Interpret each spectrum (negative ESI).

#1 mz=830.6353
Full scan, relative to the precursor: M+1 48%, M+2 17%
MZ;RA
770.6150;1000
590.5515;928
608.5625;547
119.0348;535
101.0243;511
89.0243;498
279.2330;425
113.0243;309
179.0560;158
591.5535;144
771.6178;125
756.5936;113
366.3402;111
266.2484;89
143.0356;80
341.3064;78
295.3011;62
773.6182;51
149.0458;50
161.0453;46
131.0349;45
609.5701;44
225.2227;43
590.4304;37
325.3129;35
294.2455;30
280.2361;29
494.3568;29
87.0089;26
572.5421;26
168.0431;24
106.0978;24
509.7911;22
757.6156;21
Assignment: Likely formula C44H85NO9 ([M+CH3COO]-, ion C46H88NO11-). Class: Fatty Acyls. Estimated probability 0.98. RT = 918 s Collision energy 30.
Peaks:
  89.0243 C3H5O3-
  101.0243 C4H5O3-
  113.0243 C5H5O3-
  119.0348 C4H7O4-
  131.0349 C5H7O4-
  143.0356 C6H7O4-
  149.0458 C5H9O5-
  161.0453 C6H9O5-
  179.0560 C6H11O6-
  225.2227 C15H29O-
  266.2484 C17H32NO-
  279.2330 C18H31O2-
  295.3011 C20H39O-
  341.3064 C21H41O3-
  590.5515 C38H72NO3-
  608.5625 C38H74NO4-
  770.6150 C44H84NO9- (loss of C2H4O2)

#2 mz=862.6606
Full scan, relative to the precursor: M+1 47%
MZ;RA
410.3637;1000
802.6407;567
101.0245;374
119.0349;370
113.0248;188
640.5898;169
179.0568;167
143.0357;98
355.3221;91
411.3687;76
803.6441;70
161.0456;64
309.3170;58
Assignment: Likely formula C45H89NO10 ([M+CH3COO]-, ion C47H92NO12-). Estimated probability 0.96. RT = 929 s Collision energy 30.
Peaks:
  101.0245 C4H5O3-
  113.0248 C5H5O3-
  119.0349 C4H7O4-
  143.0357 C6H7O4-
  161.0456 C6H9O5-
  179.0568 C6H11O6-
  309.3170 C21H41O-
  355.3221 C22H43O3-
  410.3637 C25H48NO3-
  640.5898 C39H78NO5-
  802.6407 C45H88NO10- (loss of C2H4O2)

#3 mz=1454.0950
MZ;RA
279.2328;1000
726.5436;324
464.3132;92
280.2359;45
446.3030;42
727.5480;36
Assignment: Ion formula C82H155N2O14P2-; adduct and structure open. Another ion of the same compound would help confirm this. Estimated probability 0.97. RT = 928 s Collision energy 30.
Peaks:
  279.2328 C18H31O2-
  446.3030 C23H45NO5P-
  464.3132 C23H47NO6P-

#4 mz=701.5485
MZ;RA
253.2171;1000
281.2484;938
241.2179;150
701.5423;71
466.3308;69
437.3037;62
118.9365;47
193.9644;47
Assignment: Formula only (level 4): C40H79O7P, [M-H]-. RT = 931 s Collision energy 30.
Peaks:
  241.2179 C15H29O2-
  253.2171 C16H29O2-
  281.2484 C18H33O2-
  437.3037 C22H46O6P-
  701.5423 precursor

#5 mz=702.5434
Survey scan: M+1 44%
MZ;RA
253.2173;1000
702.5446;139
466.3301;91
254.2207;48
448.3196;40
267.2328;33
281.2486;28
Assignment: Ion formula C39H77NO7P-; adduct and structure open. Class: Glycerophospholipids. Estimated probability 1.00. RT = 926 s Collision energy 30.
Peaks:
  253.2173 C16H29O2-
  448.3196 C23H47NO5P-
  466.3301 C23H49NO6P-
  702.5446 precursor

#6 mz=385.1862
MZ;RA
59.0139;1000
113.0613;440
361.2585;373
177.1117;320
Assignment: Ion formula C19H29O8-; adduct and structure open. Estimated probability 0.91. RT = 922 s Collision energy 30.
Peaks:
  59.0139 C2H3O2-
  113.0613 C6H9O2-

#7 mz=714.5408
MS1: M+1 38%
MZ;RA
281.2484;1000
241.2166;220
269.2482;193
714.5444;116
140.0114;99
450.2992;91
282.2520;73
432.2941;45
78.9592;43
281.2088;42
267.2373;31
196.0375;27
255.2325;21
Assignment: Likely formula C40H78NO7P ([M-H]-, ion C40H77NO7P-). Class: Glycerophospholipids. Estimated probability 0.96. RT = 931 s Collision energy 30.
Peaks:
  78.9592 O3P-
  140.0114 C2H7NO4P-
  241.2166 C15H29O2-
  269.2482 C17H33O2-
  281.2484 C18H33O2-
  450.2992 C22H45NO6P-
  714.5444 precursor

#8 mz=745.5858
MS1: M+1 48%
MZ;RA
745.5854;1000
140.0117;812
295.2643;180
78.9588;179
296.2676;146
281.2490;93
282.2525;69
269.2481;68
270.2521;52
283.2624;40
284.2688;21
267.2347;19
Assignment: [M-H]- of PE-Cer 39:1;O3, C41H83N2O7P. Estimated probability 0.95. RT = 936 s Collision energy 30.
Peaks:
  78.9588 O3P-
  140.0117 C2H7NO4P-
  269.2481 C17H33O2-
  281.2490 C18H33O2-
  295.2643 C19H35O2-
  745.5854 precursor

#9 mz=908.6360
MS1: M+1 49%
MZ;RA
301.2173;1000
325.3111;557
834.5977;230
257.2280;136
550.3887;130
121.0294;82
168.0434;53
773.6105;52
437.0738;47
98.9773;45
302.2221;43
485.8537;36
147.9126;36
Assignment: Head-group and chain ions give phosphatidylcholine: PC 20:5_21:0, C49H88NO8P, [M+CH3COO]-. RT = 920 s Collision energy 30.
Peaks:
  121.0294 C7H5O2-
  168.0434 C4H11NO4P-
  257.2280 C19H29-
  301.2173 C20H29O2-
  325.3111 C21H41O2-
  550.3887 C28H57NO7P-

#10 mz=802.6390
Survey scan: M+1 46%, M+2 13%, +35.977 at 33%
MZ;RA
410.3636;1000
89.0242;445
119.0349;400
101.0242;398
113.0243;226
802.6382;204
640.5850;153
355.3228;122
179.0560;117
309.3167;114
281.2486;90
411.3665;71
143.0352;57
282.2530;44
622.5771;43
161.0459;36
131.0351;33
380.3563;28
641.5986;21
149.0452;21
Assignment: [M-H]- of HexCer 39:0;O4, C45H89NO10. Estimated probability 0.97. RT = 931 s Collision energy 30.
Peaks:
  89.0242 C3H5O3-
  101.0242 C4H5O3-
  113.0243 C5H5O3-
  119.0349 C4H7O4-
  143.0352 C6H7O4-
  179.0560 C6H11O6-
  281.2486 C18H33O2-
  309.3167 C21H41O-
  410.3636 C25H48NO3-
  622.5771 C39H76NO4-
  802.6382 precursor

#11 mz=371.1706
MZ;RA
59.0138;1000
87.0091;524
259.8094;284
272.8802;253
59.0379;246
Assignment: Ion formula C18H27O8-; adduct and structure open. Estimated probability 0.90. RT = 936 s Collision energy 30.
Peaks:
  59.0138 C2H3O2-
  87.0091 C3H3O3-

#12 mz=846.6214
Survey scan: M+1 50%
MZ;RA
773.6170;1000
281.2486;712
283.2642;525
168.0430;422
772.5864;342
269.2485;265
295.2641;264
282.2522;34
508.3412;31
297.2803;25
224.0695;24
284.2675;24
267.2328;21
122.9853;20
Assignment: Lipid: PC 36:1 (C44H86NO8P, [M+CH3COO]-). RT = 921 s Collision energy 30.
Peaks:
  168.0430 C4H11NO4P-
  269.2485 C17H33O2-
  281.2486 C18H33O2-
  283.2642 C18H35O2-
  295.2641 C19H35O2-
  772.5864 C43H83NO8P- (loss of C3H6O2)

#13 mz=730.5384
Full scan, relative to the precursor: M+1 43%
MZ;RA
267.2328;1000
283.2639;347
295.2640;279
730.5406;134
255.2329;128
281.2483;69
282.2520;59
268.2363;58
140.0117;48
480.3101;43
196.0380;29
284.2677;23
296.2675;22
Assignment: Lipid: PE 35:1 (C40H78NO8P, [M-H]-). RT = 917 s Collision energy 30.
Peaks:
  140.0117 C2H7NO4P-
  255.2329 C16H31O2-
  267.2328 C17H31O2-
  281.2483 C18H33O2-
  283.2639 C18H35O2-
  295.2640 C19H35O2-
  480.3101 C23H47NO7P-
  730.5406 precursor

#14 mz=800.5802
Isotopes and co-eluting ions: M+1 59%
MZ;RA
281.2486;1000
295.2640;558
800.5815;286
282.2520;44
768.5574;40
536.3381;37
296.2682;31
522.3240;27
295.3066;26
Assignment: Likely formula C44H84NO9P ([M-H]-, ion C44H83NO9P-). Class: Glycerophospholipids. Estimated probability 0.93. RT = 926 s Collision energy 30.
Peaks:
  281.2486 C18H33O2-
  295.2640 C19H35O2-
  800.5815 precursor

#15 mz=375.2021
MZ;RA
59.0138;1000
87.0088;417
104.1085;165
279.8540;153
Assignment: Ion formula C18H31O8-; adduct and structure open. Estimated probability 0.94. RT = 920 s Collision energy 30.
Peaks:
  59.0138 C2H3O2-
  87.0088 C3H3O3-

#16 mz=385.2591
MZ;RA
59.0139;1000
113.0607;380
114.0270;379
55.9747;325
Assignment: Ion formula C21H37O6-; adduct and structure open. Estimated probability 0.92. RT = 924 s Collision energy 30.
Peaks:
  59.0139 C2H3O2-
  113.0607 C6H9O2-

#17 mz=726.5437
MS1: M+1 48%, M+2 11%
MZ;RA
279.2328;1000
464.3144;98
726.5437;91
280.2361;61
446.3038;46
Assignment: Likely formula C41H78NO7P ([M-H]-, ion C41H77NO7P-). Class: Glycerophospholipids. Estimated probability 1.00. RT = 933 s Collision energy 30.
Peaks:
  279.2328 C18H31O2-
  446.3038 C23H45NO5P-
  464.3144 C23H47NO6P-
  726.5437 precursor

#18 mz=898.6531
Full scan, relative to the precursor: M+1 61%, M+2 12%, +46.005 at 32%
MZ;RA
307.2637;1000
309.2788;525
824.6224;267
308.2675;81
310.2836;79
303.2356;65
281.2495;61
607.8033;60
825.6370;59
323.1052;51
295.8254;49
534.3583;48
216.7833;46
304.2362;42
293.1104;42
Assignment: Ion formula C50H93NO10P-; adduct and structure open. Class: Glycerophospholipids. Estimated probability 0.99. RT = 936 s Collision energy 30.
Peaks:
  281.2495 C18H33O2-
  307.2637 C20H35O2-
  323.1052 C16H20O5P-
  825.6370 C48H90O8P- (loss of C2H3NO2)

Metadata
Organism: Caenorhabditis elegans
Mass spectrometer: Thermo Orbitrap ID-X Tribrid
Sample metadata: medium: NGM plates with OP50, 51 mM NaCl; time: day 1 adult; material: whole worms (day 1 adults); method: negative mode lipidomics, C18; genotype: wild type; chromatography: Reversed phase; Thermo Accucore Vanquish C18+ UHPLC (100 x 2.1mm, 1.5um)
Data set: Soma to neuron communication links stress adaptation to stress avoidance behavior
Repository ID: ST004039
